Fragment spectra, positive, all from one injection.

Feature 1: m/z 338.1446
111.0440:257[C6H7O2+] 115.0390:250[C5H7O3+] 129.0545:238[C6H9O3+] 139.0389:360[C7H7O3+ (C6H17NO6 lost)] 157.0495:173[C7H9O4+ (C6H15NO5 lost)] 211.0601:175[C10H11O5+ (C3H13NO4 lost)] 229.0707:441[C10H13O6+ (C3H11NO3 lost)] 271.0810:352[C12H15O7+ (CH9NO2 lost)] 289.0914:999[C12H17O8+ (CH7NO lost)] 303.1070:423[C13H19O8+ (H2O + NH3 lost)]
-> Likely formula C13H20O9 ([M+NH4]+, ion C13H24NO9+). Estimated probability 0.99. It comes off at 303 s.

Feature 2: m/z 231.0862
85.0285:115[C4H5O2+ (C6H10O4 lost)] 95.0127:121[C5H3O2+ (C5H12O4 lost)] 97.0284:60[C5H5O2+ (C5H10O4 lost)] 113.0233:97[C5H5O3+ (C5H10O3 lost)] 123.0076:199 141.0181:999[C6H5O4+ (C4H10O2 lost)] 159.0288:215[C6H7O5+ (C4H8O lost)]
-> Composition C10H15O6+; not identified further. Estimated probability 1.00. It comes off at 303 s.

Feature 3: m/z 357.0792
141.0158:29[C4H6NaO4+] 151.0366:156[C6H8NaO3+] 169.0475:18[C6H10NaO4+ (C7H8O6 lost)] 211.1078:19 212.0548:18 229.0320:167[C7H10NaO7+ (C6H8O3 lost)] 239.0522:61[C9H12NaO6+ (C4H6O4 lost)] 240.0602:20 297.0578:90[C11H14NaO8+ (C2H4O2 lost)] 357.0792:999[C13H18NaO10+ precursor]
-> Likely formula C13H18O10 ([M+Na]+, ion C13H18NaO10+). Estimated probability 0.98. It comes off at 304 s.

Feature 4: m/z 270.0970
156.0292:122[C6H6NO4+ (C6H10O2 lost)] 168.0292:68[C7H6NO4+ (C5H10O2 lost)] 182.0447:31 224.0919:910[C11H14NO4+ (CH2O2 lost)] 252.0867:29 270.0971:999[C12H16NO6+ precursor]
-> Likely formula C12H15NO6 ([M+H]+, ion C12H16NO6+). Estimated probability 0.98. It comes off at 305 s.
Candidates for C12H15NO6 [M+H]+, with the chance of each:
- CC(C)CC(NC(=O)c1ccc(C(=O)O)o1)C(=O)O (in silico): 0.09
- CC(C)CC(C(=O)O)N1C(=O)C=C(C(=O)O)CC1=O: 0.07
- CC(C)CC(NC(=O)c1cc(=O)c(O)co1)C(=O)O (in silico): 0.07
- not listed: 0.77

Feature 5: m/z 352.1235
111.0076:37 111.0440:154[C6H7O2+] 129.0182:175[C5H5O4+] 129.0545:999[C6H9O3+] 143.0338:90[C6H7O4+] 171.0288:165[C7H7O5+ (C6H15NO5 lost)] 189.0392:56[C7H9O6+ (C6H13NO4 lost)] 229.0707:70[C10H13O6+ (C3H9NO4 lost)] 299.0757:161[C13H15O8+ (2 H2O + NH3 lost)] 317.0866:189[C13H17O9+ (H2O + NH3 lost)]
-> Composition C13H22NO10+; not identified further. Estimated probability 0.99. It comes off at 305 s.

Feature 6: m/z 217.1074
83.0493:206[C5H7O+ (C5H10O4 lost)] 89.0598:168[C4H9O2+ (C6H8O3 lost)] 99.0441:256[C5H7O2+ (C5H10O3 lost)] 101.0597:292[C5H9O2+ (C5H8O3 lost)] 111.0440:514[C6H7O2+ (C4H10O3 lost)] 115.0754:277[C6H11O2+ (C4H6O3 lost)] 129.0546:963[C6H9O3+ (C4H8O2 lost)] 143.0703:999[C7H11O3+ (C3H6O2 lost)] 145.0495:224[C6H9O4+ (C4H8O lost)] 185.0808:786[C9H13O4+ (CH4O lost)]
-> Ion formula probably C10H17O5+. Estimated probability 0.69. It comes off at 308 s.

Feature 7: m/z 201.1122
83.0493:449[C5H7O+ (C5H10O3 lost)] 87.0440:39 99.0439:39 101.0598:999[C5H9O2+ (C5H8O2 lost)] 111.0441:404[C6H7O2+ (C4H10O2 lost)] 129.0546:565[C6H9O3+ (C4H8O lost)] 131.9740:55 141.0546:52[C7H9O3+ (C3H8O lost)] 141.0909:228[C8H13O2+ (C2H4O2 lost)] 201.1122:528[C10H17O4+ precursor]
-> Composition C10H17O4+; not identified further. Estimated probability 0.99. It comes off at 310 s.

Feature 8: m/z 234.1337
89.0598:32 99.0441:103[C5H7O2+ (C5H13NO3 lost)] 101.0598:999[C5H9O2+ (C5H11NO3 lost)] 127.0389:381[C6H7O3+ (C4H13NO2 lost)] 129.0546:117[C6H9O3+ (C4H11NO2 lost)] 145.0495:219[C6H9O4+ (C4H11NO lost)] 155.1064:42[C9H15O2+ (CH5NO3 lost)] 199.0965:394[C10H15O4+ (H2O + NH3 lost)] 217.1072:205[C10H17O5+ (NH3 lost)]
-> Likely formula C10H16O5 ([M+NH4]+, ion C10H20NO5+). Estimated probability 0.99. It comes off at 311 s.

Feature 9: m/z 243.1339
84.0445:379[C4H6NO+ (C7H13NO3 lost)] 86.0965:703[C5H12N+ (C6H7NO4 lost)] 102.0913:44[C5H12NO+ (C6H7NO3 lost)] 121.0648:67[C8H9O+ (C3H10N2O3 lost)] 129.0658:460[C5H9N2O2+ (C6H10O2 lost)] 169.1335:65[C9H17N2O+ (C2H2O3 lost)] 197.1284:999[C10H17N2O2+ (CH2O2 lost)] 225.1235:372[C11H17N2O3+ (H2O lost)]
-> Likely formula C11H18N2O4 ([M+H]+, ion C11H19N2O4+). Estimated probability 0.84. It comes off at 313 s.
Candidates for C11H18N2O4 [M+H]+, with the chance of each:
- 3-(5-butan-2-yl-3,6-dioxopiperazin-2-yl)propanoic acid, CCC(C)C1NC(=O)C(CCC(=O)O)NC1=O: 0.07
- PyroglutamylIsoleucine, CCC(C)C(NC(=O)C1CCC(=O)N1)C(=O)O: 0.06
- Pyroglutamylleucine, CC(C)CC(NC(=O)C1CCC(=O)N1)C(=O)O: 0.05
- not listed: 0.82

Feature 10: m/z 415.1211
151.0366:245[C6H8NaO3+] 191.0677:52[C9H12NaO3+] 215.0164:72[C6H8NaO7+] 223.0579:52[C9H12NaO5+ (C7H12O6 lost)] 281.0631:136[C11H14NaO7+ (C5H10O4 lost)] 287.0732:57[C10H16NaO8+ (C6H8O3 lost)] 297.0576:59[C11H14NaO8+ (C5H10O3 lost)] 325.0528:146[C12H14NaO9+ (C4H10O2 lost)] 343.0636:284[C12H16NaO10+ (C4H8O lost)] 415.1208:999[C16H24NaO11+ precursor]
-> Likely formula C16H24O11 ([M+Na]+, ion C16H24NaO11+). Estimated probability 0.98. It comes off at 313 s.

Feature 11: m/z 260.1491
86.0966:100[C5H12N+ (C7H10O5 lost)] 102.0550:999[C4H8NO2+ (C8H14O3 lost)] 112.1121:133[C7H14N+ (C5H8O5 lost)] 130.1228:155[C7H16NO+ (C5H6O4 lost)] 158.1177:250[C8H16NO2+ (C4H6O3 lost)] 186.1123:59[C9H16NO3+ (C3H6O2 lost)] 196.0968:181[C10H14NO3+ (C2H8O2 lost)] 200.1279:65[C10H18NO3+ (C2H4O2 lost)] 214.1074:140[C10H16NO4+ (C2H6O lost)] 242.1024:114
-> Likely formula C12H21NO5 ([M+H]+, ion C12H22NO5+). Likely class: Carboxylic acids and derivatives. Estimated probability 0.95. It comes off at 315 s.

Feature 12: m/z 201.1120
83.0493:368[C5H7O+ (C5H10O3 lost)] 87.0441:46[C4H7O2+ (C6H10O2 lost)] 101.0597:46[C5H9O2+ (C5H8O2 lost)] 111.0440:516[C6H7O2+ (C4H10O2 lost)] 129.0545:999[C6H9O3+ (C4H8O lost)] 201.1120:327[C10H17O4+ precursor]
-> Composition C10H17O4+; not identified further. Estimated probability 1.00. It comes off at 316 s.

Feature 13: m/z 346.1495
81.0336:64[C5H5O+] 85.0285:323[C4H5O2+] 97.0284:273[C5H5O2+] 109.0284:101[C6H5O2+] 121.0648:999[C8H9O+] 127.0389:328[C6H7O3+] 145.0495:335[C6H9O4+] 167.0704:80[C9H11O3+ (C6H13NO5 lost)] 265.1068:70[C14H17O5+ (CH7NO3 lost)] 293.1015:96[C15H17O6+ (2 H2O + NH3 lost)]
-> Likely formula C15H20O8 ([M+NH4]+, ion C15H24NO8+). Estimated probability 0.98. It comes off at 316 s.
Candidates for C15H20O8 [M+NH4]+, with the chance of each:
- 3-phenyllactyl-glucose, O=C(OC1OC(CO)C(O)C(O)C1O)C(O)Cc1ccccc1: 0.14
- O=C(O)C(Cc1ccccc1)OC1OC(CO)C(O)C(O)C1O (in silico): 0.06
- O=C(O)C(COC1OC(CO)C(O)C(O)C1O)c1ccccc1: 0.03
- not listed: 0.77

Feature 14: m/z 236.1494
83.0493:68[C5H7O+ (C5H15NO4 lost)] 111.0440:142[C6H7O2+ (C4H15NO3 lost)] 129.0545:999[C6H9O3+ (C4H13NO2 lost)] 201.1120:430[C10H17O4+ (H2O + NH3 lost)]
-> Composition C10H22NO5+; not identified further. Estimated probability 1.00. It comes off at 317 s.

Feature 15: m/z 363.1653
83.0493:79[C5H7O+] 85.0285:72[C4H5O2+] 101.0598:119[C5H9O2+] 111.0440:270[C6H7O2+] 127.0390:55[C6H7O3+] 129.0546:853[C6H9O3+] 141.0909:999[C8H13O2+] 183.1016:241[C10H15O3+ (C6H12O6 lost)] 201.1120:384[C10H17O4+ (C6H10O5 lost)] 299.0911:64
-> Composition C16H27O9+; not identified further. Estimated probability 0.99. It comes off at 318 s.

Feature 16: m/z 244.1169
86.0965:69[C5H12N+ (C6H6O5 lost)] 87.0998:55 98.0600:126[C5H8NO+ (C6H10O4 lost)] 115.0390:45[C5H7O3+ (C6H11NO2 lost)] 126.0550:731[C6H8NO2+ (C5H10O3 lost)] 172.0605:999[C7H10NO4+ (C4H8O lost)] 180.1020:69[C10H14NO2+ (CH2O2 + H2O lost)] 198.1319:85 226.1271:55 244.1176:229[C11H18NO5+ precursor]
-> Composition C11H18NO5+; not identified further. Likely class: Carboxylic acids and derivatives. Estimated probability 1.00. It comes off at 319 s.

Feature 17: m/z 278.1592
102.0550:999[C4H8NO2+ (C8H16O4 lost)] 112.1121:235[C7H14N+ (C5H10O6 lost)] 130.1227:147[C7H16NO+ (C5H8O5 lost)] 158.1177:470[C8H16NO2+ (C4H8O4 lost)] 186.1127:119[C9H16NO3+ (C3H8O3 lost)] 196.0967:574[C10H14NO3+ (C2H10O3 lost)] 214.1075:176[C10H16NO4+ (C2H8O2 lost)] 242.1023:353 260.1133:106 260.1491:143[C12H22NO5+ (H2O lost)]
-> Likely formula C12H23NO6 ([M+H]+, ion C12H24NO6+). Likely class: Carboxylic acids and derivatives. Estimated probability 0.86. It comes off at 320 s.

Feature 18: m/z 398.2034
85.0285:91[C4H5O2+] 101.0598:115[C5H9O2+] 111.0440:143[C6H7O2+] 127.0389:85[C6H7O3+] 129.0546:999[C6H9O3+] 141.0909:762[C8H13O2+] 183.1016:334[C10H15O3+] 201.1121:962[C10H17O4+ (C6H15NO6 lost)] 345.1544:179[C16H25O8+ (2 H2O + NH3 lost)] 363.1653:78[C16H27O9+ (H2O + NH3 lost)]
-> Likely formula C16H28O10 ([M+NH4]+, ion C16H32NO10+). Estimated probability 0.97. It comes off at 320 s.

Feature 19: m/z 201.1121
83.0493:205[C5H7O+ (C5H10O3 lost)] 87.0442:31 101.0597:37 111.0441:313[C6H7O2+ (C4H10O2 lost)] 129.0546:999[C6H9O3+ (C4H8O lost)]
-> Composition C10H17O4+; not identified further. Estimated probability 0.99. It comes off at 322 s.

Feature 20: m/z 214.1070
84.0446:34 126.0914:130[C7H12NO+ (C3H4O3 lost)] 144.0655:39 154.0864:999[C8H12NO2+ (C2H4O2 lost)] 214.1075:162[C10H16NO4+ precursor]
-> Composition C10H16NO4+; not identified further. Likely class: Carboxylic acids and derivatives. Estimated probability 1.00. It comes off at 322 s.

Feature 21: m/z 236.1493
83.0493:69[C5H7O+ (C5H15NO4 lost)] 101.0597:103[C5H9O2+ (C5H13NO3 lost)] 111.0441:111[C6H7O2+ (C4H15NO3 lost)] 129.0546:999[C6H9O3+ (C4H13NO2 lost)] 159.0652:76[C7H11O4+ (C3H11NO lost)] 201.1121:282[C10H17O4+ (H2O + NH3 lost)]
-> Composition C10H22NO5+; not identified further. Estimated probability 1.00. It comes off at 322 s.

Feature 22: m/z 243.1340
84.0445:651[C4H6NO+ (C7H13NO3 lost)] 86.0965:867[C5H12N+ (C6H7NO4 lost)] 129.0658:385[C5H9N2O2+ (C6H10O2 lost)] 132.1019:468[C6H14NO2+ (C5H5NO2 lost)] 169.1335:54[C9H17N2O+ (C2H2O3 lost)] 197.1284:999[C10H17N2O2+ (CH2O2 lost)] 243.1338:124[C11H19N2O4+ precursor]
-> Likely formula C11H18N2O4 ([M+H]+, ion C11H19N2O4+). Likely class: Carboxylic acids and derivatives. Estimated probability 0.84. It comes off at 325 s.
Candidates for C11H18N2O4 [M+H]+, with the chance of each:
- 3-(5-butan-2-yl-3,6-dioxopiperazin-2-yl)propanoic acid, CCC(C)C1NC(=O)C(CCC(=O)O)NC1=O: 0.07
- PyroglutamylIsoleucine, CCC(C)C(NC(=O)C1CCC(=O)N1)C(=O)O: 0.06
- Pyroglutamylleucine, CC(C)CC(NC(=O)C1CCC(=O)N1)C(=O)O: 0.05
- not listed: 0.82

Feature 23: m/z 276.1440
83.0493:76[C5H7O+ (C7H15NO5 lost)] 85.0649:84[C5H9O+ (C7H13NO5 lost)] 95.0492:115[C6H7O+ (C6H15NO5 lost)] 113.0597:343[C6H9O2+ (C6H13NO4 lost)] 131.0703:999[C6H11O3+ (C6H11NO3 lost)] 223.0966:63[C12H15O4+ (2 H2O + NH3 lost)]
-> Composition C12H22NO6+; not identified further. Estimated probability 1.00. It comes off at 327 s.

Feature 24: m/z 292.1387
97.0285:577[C5H5O2+ (C7H17NO5 lost)] 111.0441:305[C6H7O2+ (C6H15NO5 lost)] 125.0597:63[C7H9O2+ (C5H13NO5 lost)] 129.0547:999[C6H9O3+ (C6H13NO4 lost)] 130.0654:124 131.0704:94[C6H11O3+ (C6H11NO4 lost)] 218.0815:87 243.0864:319[C11H15O6+ (CH7NO lost)] 246.0755:126 257.1019:81[C12H17O6+ (H2O + NH3 lost)]
-> Likely formula C12H18O7 ([M+NH4]+, ion C12H22NO7+). Estimated probability 0.98. It comes off at 328 s.

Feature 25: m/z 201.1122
83.0493:274[C5H7O+ (C5H10O3 lost)] 101.0597:999[C5H9O2+ (C5H8O2 lost)] 111.0440:57[C6H7O2+ (C4H10O2 lost)] 129.0546:193[C6H9O3+ (C4H8O lost)] 141.0909:38 201.1121:518[C10H17O4+ precursor]
-> Composition C10H17O4+; not identified further. Estimated probability 1.00. It comes off at 329 s.

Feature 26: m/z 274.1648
86.0965:118[C5H12N+ (C8H12O5 lost)] 140.0708:93[C7H10NO2+ (C6H14O3 lost)] 186.1125:100[C9H16NO3+ (C4H8O2 lost)] 196.1331:195[C11H18NO2+ (C2H6O3 lost)] 200.1281:71[C10H18NO3+ (C3H6O2 lost)] 214.1098:180 214.1438:999[C11H20NO3+ (C2H4O2 lost)] 228.1235:64[C11H18NO4+ (C2H6O lost)] 256.1547:94[C13H22NO4+ (H2O lost)] 274.1648:400[C13H24NO5+ precursor]
-> Likely formula C13H23NO5 ([M+H]+, ion C13H24NO5+). Likely class: Carboxylic acids and derivatives. Estimated probability 0.96. It comes off at 330 s.

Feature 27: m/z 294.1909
81.0337:37 99.0441:160[C5H7O2+ (C8H21NO4 lost)] 109.0287:55[C6H5O2+ (C7H23NO4 lost)] 113.0597:44[C6H9O2+ (C7H19NO4 lost)] 127.0389:42[C6H7O3+ (C7H21NO3 lost)] 141.0546:532[C7H9O3+ (C6H19NO3 lost)] 159.0653:999[C7H11O4+ (C6H17NO2 lost)] 230.0687:49 248.0796:105 294.1915:80[C13H28NO6+ precursor]
-> Composition C13H28NO6+; not identified further. Estimated probability 0.93. It comes off at 332 s.

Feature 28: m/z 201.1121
81.0701:62[C6H9+ (C4H8O4 lost)] 83.0493:360[C5H7O+ (C5H10O3 lost)] 87.0441:55[C4H7O2+ (C6H10O2 lost)] 101.0597:496[C5H9O2+ (C5H8O2 lost)] 111.0440:783[C6H7O2+ (C4H10O2 lost)] 129.0546:829[C6H9O3+ (C4H8O lost)] 141.0909:999[C8H13O2+ (C2H4O2 lost)] 183.1016:83[C10H15O3+ (H2O lost)] 201.1121:155[C10H17O4+ precursor]
-> Composition C10H17O4+; not identified further. Estimated probability 0.99. It comes off at 334 s.

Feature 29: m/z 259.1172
83.0493:325[C5H7O+ (C7H12O5 lost)] 85.0649:159[C5H9O+ (C7H10O5 lost)] 95.0491:250[C6H7O+ (C6H12O5 lost)] 101.0597:65[C5H9O2+ (C7H10O4 lost)] 111.0440:152[C6H7O2+ (C6H12O4 lost)] 113.0597:999[C6H9O2+ (C6H10O4 lost)] 129.0546:233[C6H9O3+ (C6H10O3 lost)] 131.0703:281[C6H11O3+ (C6H8O3 lost)] 223.0970:75[C12H15O4+ (2 H2O lost)] 259.1142:88
-> Likely formula C12H18O6 ([M+H]+, ion C12H19O6+). Estimated probability 0.90. It comes off at 339 s.

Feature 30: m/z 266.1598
99.0441:264[C5H7O2+ (C6H17NO4 lost)] 101.0597:999[C5H9O2+ (C6H15NO4 lost)] 113.0595:57[C6H9O2+ (C5H15NO4 lost)] 127.0390:425[C6H7O3+ (C5H17NO3 lost)] 141.0546:350[C7H9O3+ (C4H15NO3 lost)] 145.0495:262[C6H9O4+ (C5H15NO2 lost)] 159.0653:397 199.0964:642[C10H15O4+ (CH9NO2 lost)] 217.1072:250[C10H17O5+ (CH7NO lost)] 231.1221:113[C11H19O5+ (H2O + NH3 lost)]
-> Likely formula C11H20O6 ([M+NH4]+, ion C11H24NO6+). Estimated probability 0.99. It comes off at 339 s.

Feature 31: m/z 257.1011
83.0492:196[C5H7O+ (C7H10O5 lost)] 87.0442:41[C4H7O2+ (C8H10O4 lost)] 99.0439:52[C5H7O2+ (C7H10O4 lost)] 111.0440:837[C6H7O2+ (C6H10O4 lost)] 121.0647:67[C8H9O+ (C4H8O5 lost)] 129.0546:999[C6H9O3+ (C6H8O3 lost)] 239.0917:70[C12H15O5+ (H2O lost)] 257.1005:518[C12H17O6+ precursor]
-> Composition C12H17O6+; not identified further. Estimated probability 0.99. It comes off at 341 s.

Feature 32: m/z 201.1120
83.0492:471[C5H7O+ (C5H10O3 lost)] 87.0440:63[C4H7O2+ (C6H10O2 lost)] 101.0597:524[C5H9O2+ (C5H8O2 lost)] 111.0440:735[C6H7O2+ (C4H10O2 lost)] 129.0545:999[C6H9O3+ (C4H8O lost)] 131.9742:95 141.0909:887[C8H13O2+ (C2H4O2 lost)] 159.9692:81 183.1016:51[C10H15O3+ (H2O lost)] 201.1128:260[C10H17O4+ precursor]
-> Composition C10H17O4+; not identified further. Estimated probability 0.99. It comes off at 342 s.

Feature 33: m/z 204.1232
86.0965:222 97.0284:999[C5H5O2+ (C4H13NO2 lost)] 115.0389:609[C5H7O3+ (C4H11NO lost)] 158.1176:159[C8H16NO2+ (CH2O2 lost)] 169.0859:41[C9H13O3+ (H2O + NH3 lost)] 187.0964:42[C9H15O4+ (NH3 lost)]
-> Composition C9H18NO4+; not identified further. Estimated probability 0.99. It comes off at 342 s.

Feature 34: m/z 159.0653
81.0337:524[C5H5O+ (C2H6O3 lost)] 85.0285:200[C4H5O2+ (C3H6O2 lost)] 99.0441:999[C5H7O2+ (C2H4O2 lost)] 103.0390:84[C4H7O3+ (C3H4O lost)] 109.0285:317[C6H5O2+ (CH6O2 lost)] 113.0597:320[C6H9O2+ (CH2O2 lost)] 127.0390:678[C6H7O3+ (CH4O lost)] 141.0546:521[C7H9O3+ (H2O lost)] 145.0496:487[C6H9O4+ (CH2 lost)] 159.0653:226[C7H11O4+ precursor]
-> Precursor ion composition C7H11O4+; no structure assigned. Possibly an in-source product of scan 30. It comes off at 343 s.

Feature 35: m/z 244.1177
98.0600:131[C5H8NO+ (C6H10O4 lost)] 126.0548:732[C6H8NO2+ (C5H10O3 lost)] 172.0603:999[C7H10NO4+ (C4H8O lost)] 244.1176:117[C11H18NO5+ precursor]
-> Composition C11H18NO5+; not identified further. Estimated probability 1.00. It comes off at 345 s.

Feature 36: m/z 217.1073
85.0285:999[C4H5O2+ (C6H12O3 lost)] 99.0441:195[C5H7O2+ (C5H10O3 lost)] 101.0597:249[C5H9O2+ (C5H8O3 lost)] 113.0233:90[C5H5O3+ (C5H12O2 lost)] 117.0546:327[C5H9O3+ (C5H8O2 lost)] 127.0389:138[C6H7O3+ (C4H10O2 lost)] 131.0338:75[C5H7O4+ (C5H10O lost)] 145.0496:134[C6H9O4+ (C4H8O lost)] 199.0964:57[C10H15O4+ (H2O lost)] 217.1073:202[C10H17O5+ precursor]
-> Ion formula probably C10H17O5+. Estimated probability 0.58. It comes off at 346 s.

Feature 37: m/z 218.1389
83.0493:192[C5H7O+ (C5H13NO3 lost)] 95.0491:373[C6H7O+ (C4H13NO3 lost)] 111.0440:999[C6H7O2+ (C4H13NO2 lost)]
-> Composition C10H20NO4+; not identified further. Estimated probability 1.00. It comes off at 347 s.

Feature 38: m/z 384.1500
111.0441:314[C6H7O2+] 129.0546:252[C6H9O3+] 143.0703:999[C7H11O3+] 197.0808:107[C10H13O4+ (C4H13NO7 lost)] 281.0656:144[C13H13O7+ (CH13NO4 lost)] 295.0810:102[C14H15O7+ (H11NO4 lost)] 299.0762:142[C13H15O8+ (CH11NO3 lost)] 313.0912:144[C14H17O8+ (H9NO3 lost)] 317.0867:104[C13H17O9+ (CH9NO2 lost)] 331.1022:243[C14H19O9+ (2 H2O + NH3 lost)]
-> Likely formula C14H22O11 ([M+NH4]+, ion C14H26NO11+). Estimated probability 0.99. It comes off at 351 s.

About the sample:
Source: Serratia plymuthica
MS platform: Q-Exactive
Preparation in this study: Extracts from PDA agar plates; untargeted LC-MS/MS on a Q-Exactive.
Sample: medium: PDA agar; treatment: monoculture
Study: Fusarium - Serratia Interaction
MassIVE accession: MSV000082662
